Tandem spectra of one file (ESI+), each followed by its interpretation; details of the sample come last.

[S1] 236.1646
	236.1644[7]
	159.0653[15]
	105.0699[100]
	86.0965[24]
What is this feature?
C14H22NO2+; most likely C14H21NO2 as [M+H]+. No structure assigned. (p = 0.92). RT 570 s.
Annotated peaks: 236.1644 C14H22NO2+ precursor; 105.0699 C8H9+; 86.0965 C5H12N+
Structure candidates for C14H21NO2 [M+H]+, most likely first: 4-methyl-2-(2-phenylethylamino)pentanoic acid, CC(C)CC(NCCc1ccccc1)C(=O)O 42%; something else 58%

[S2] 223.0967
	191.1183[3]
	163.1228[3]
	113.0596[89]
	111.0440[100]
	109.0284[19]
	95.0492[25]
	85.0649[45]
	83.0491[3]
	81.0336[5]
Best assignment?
The ion is C12H15O4+. (p = 1.00). RT 559 s.
Annotated peaks: 113.0596 C6H9O2+; 111.0440 C6H7O2+; 109.0284 C6H5O2+; 95.0492 C6H7O+; 85.0649 C5H9O+; 81.0336 C5H5O+

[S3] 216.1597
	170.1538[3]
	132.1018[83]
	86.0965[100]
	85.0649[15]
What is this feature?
C11H22NO3+; most likely C11H21NO3 as [M+H]+. No structure assigned. Likely class: Carboxylic acids and derivatives. (p = 1.00). RT 563 s.
Annotated peaks: 132.1018 C6H14NO2+ (C5H8O lost); 86.0965 C5H12N+; 85.0649 C5H9O+
Structure candidates for C11H21NO3 [M+H]+, most likely first: 4-methyl-2-(3-methylbutanoylamino)pentanoic acid, CC(C)CC(=O)NC(CC(C)C)C(=O)O (in silico) 5%; 4-methyl-2-(2-methylbutanoylamino)pentanoic acid, CCC(C)C(=O)NC(CC(C)C)C(=O)O 5%; something else 90%

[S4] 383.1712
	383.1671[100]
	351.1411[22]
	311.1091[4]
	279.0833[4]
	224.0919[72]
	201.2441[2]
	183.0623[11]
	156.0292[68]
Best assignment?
Not annotated. RT 571 s.

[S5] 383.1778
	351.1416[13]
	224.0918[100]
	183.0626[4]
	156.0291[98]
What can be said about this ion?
Unknown. RT 566 s.

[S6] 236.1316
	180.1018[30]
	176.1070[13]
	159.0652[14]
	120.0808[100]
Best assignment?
Unassigned. RT 561 s.

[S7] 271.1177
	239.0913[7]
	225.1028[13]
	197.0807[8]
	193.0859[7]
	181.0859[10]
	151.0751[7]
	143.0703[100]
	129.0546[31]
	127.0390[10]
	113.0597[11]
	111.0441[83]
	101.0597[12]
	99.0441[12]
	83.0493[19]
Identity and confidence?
Tentative composition C13H19O6+. (p = 0.68). RT 557 s.
Annotated peaks: 239.0913 C12H15O5+ (CH4O lost); 197.0807 C10H13O4+ (C3H6O2 lost); 193.0859 C11H13O3+ (C2H6O3 lost); 181.0859 C10H13O3+ (C3H6O3 lost); 151.0751 C9H11O2+; 143.0703 C7H11O3+; 129.0546 C6H9O3+; 127.0390 C6H7O3+; 113.0597 C6H9O2+; 111.0441 C6H7O2+; 101.0597 C5H9O2+; 99.0441 C5H7O2+; 83.0493 C5H7O+

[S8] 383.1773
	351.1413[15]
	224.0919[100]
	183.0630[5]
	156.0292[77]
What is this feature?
Unknown. RT 570 s.

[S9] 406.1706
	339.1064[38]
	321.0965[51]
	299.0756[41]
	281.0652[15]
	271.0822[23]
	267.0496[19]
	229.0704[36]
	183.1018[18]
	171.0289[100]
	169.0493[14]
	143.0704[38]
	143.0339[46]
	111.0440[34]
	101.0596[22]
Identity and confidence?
C17H28NO10+; most likely C17H24O10 as [M+NH4]+. No structure assigned. (p = 0.94). RT 566 s.
Annotated peaks: 339.1064 C16H19O8+ (CH9NO2 lost); 321.0965 C16H17O7+ (CH11NO3 lost); 271.0822 C12H15O7+; 229.0704 C10H13O6+; 183.1018 C10H15O3+; 171.0289 C7H7O5+; 169.0493 C8H9O4+; 143.0704 C7H11O3+; 143.0339 C6H7O4+; 111.0440 C6H7O2+; 101.0596 C5H9O2+

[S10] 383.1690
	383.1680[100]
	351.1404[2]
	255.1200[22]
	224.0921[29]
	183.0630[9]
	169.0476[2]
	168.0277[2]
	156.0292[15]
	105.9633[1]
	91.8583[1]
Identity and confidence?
No annotation. RT 574 s.

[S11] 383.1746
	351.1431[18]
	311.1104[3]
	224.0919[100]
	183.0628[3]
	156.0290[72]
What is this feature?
No confident match or formula. RT 570 s.

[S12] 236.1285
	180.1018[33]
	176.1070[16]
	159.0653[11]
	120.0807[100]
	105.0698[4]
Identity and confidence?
C13H18NO3+; most likely C13H17NO3 as [M+H]+. No structure assigned. Likely class: Carboxylic acids and derivatives. (p = 0.99). RT 561 s.
Annotated peaks: 180.1018 C10H14NO2+ (C3H4O lost); 176.1070 C11H14NO+ (C2H4O2 lost); 120.0807 C8H10N+
Structure candidates for C13H17NO3 [M+H]+, most likely first: methyl (2S)-3-phenyl-2-(propanoylamino)propanoate, CCC(=O)NC(Cc1ccccc1)C(=O)OC 10%; something else 90%

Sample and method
Species: Serratia plymuthica
Instrument: Q-Exactive
Preparation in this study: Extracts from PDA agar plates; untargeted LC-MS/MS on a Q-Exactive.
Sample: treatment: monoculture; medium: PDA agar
Title: Fusarium - Serratia Interaction
